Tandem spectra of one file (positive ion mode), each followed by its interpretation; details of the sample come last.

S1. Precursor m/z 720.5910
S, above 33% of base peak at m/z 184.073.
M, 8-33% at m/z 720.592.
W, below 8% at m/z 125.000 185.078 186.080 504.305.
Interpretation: Lipid: PC O-32:0 (C40H82NO7P, [M+H]+). Retention time: 8.4 min.

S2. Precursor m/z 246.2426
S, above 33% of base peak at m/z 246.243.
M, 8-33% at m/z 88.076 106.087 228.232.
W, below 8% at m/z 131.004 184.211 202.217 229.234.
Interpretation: Ion formula C14H32NO2+; adduct and structure open. Retention time: 5.1 min.

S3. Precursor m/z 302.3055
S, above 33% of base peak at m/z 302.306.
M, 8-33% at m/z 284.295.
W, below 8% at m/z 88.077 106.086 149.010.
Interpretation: Fragment formulas: 284.295 C18H38NO+, 106.086 C4H12NO2+. Likely formula C18H39NO2 ([M+H]+, ion C18H40NO2+). Retention time: 6.4 min.
Structure candidates, most likely first: 2,2'-(Tetradecylimino)diethanol, CCCCCCCCCCCCCCN(CCO)CCO as [M+H]+ (35%) | stearic acid, CCCCCCCCCCCCCCCCCC(=O)O as [M+NH4]+ (3%) | none of these (62%)

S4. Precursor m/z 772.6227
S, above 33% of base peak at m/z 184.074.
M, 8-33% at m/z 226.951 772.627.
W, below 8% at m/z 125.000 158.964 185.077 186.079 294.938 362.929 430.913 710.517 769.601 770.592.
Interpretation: [M+H]+ of PC O-36:2, C44H86NO7P (rule-based lipid annotation). Sum composition; the individual chains are not resolved. Retention time: 13.2 min.

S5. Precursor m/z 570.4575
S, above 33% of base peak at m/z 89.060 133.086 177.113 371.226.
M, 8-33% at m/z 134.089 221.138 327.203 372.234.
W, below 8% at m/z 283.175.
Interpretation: Likely formula C29H60O9 ([M+NH4]+, ion C29H64NO9+). Retention time: 8.1 min.
Structure candidates for C29H60O9 [M+NH4]+, most likely first: CCCCCCCCCCCC(C)OCCOCCOCCOCCOCCOCCOCCOCCO (26%) | CCCCCCCCCCCCCOCCOCCOCCOCCOCCOCCOCCOCCO (14%) | CCCCCCCCCCC(CC)OCCOCCOCCOCCOCCOCCOCCOCCO (in silico) (4%) | CCCCCCC(CCCCCC)OCCOCCOCCOCCOCCOCCOCCOCCO (in silico) (3%) | none of these (53%)

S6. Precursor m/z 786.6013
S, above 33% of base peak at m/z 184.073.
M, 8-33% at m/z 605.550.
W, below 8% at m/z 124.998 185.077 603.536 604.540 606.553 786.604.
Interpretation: Level 3: PC 36:2 | C44H84NO8P | [M+H]+. Sum composition; the individual chains are not resolved. Retention time: 10.1 min.

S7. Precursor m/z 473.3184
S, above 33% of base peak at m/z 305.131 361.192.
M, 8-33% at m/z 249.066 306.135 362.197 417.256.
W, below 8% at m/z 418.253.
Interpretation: Likely formula C29H45O3P ([M+H]+, ion C29H46O3P+). Retention time: 9.8 min.
Structure candidates for C29H45O3P [M+H]+, most likely first: CC(C)(C)c1ccc(OP(C)(=O)Oc2ccc(C(C)(C)C)cc2C(C)(C)C)c(C(C)(C)C)c1 (25%) | bis(2,4-ditert-butylphenyl) methyl phosphite, COP(Oc1ccc(C(C)(C)C)cc1C(C)(C)C)Oc1ccc(C(C)(C)C)cc1C(C)(C)C (14%) | Cc1cc(C(C)(C)C)c(OP(O)Oc2ccc(C(C)(C)C)cc2C(C)(C)C)c(C(C)(C)C)c1 (11%) | none of these (50%)

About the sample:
Acquired on: maXis
Method: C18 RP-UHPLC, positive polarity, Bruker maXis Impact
Run type: blank
Project: GFOP - Food - Plate5 meat
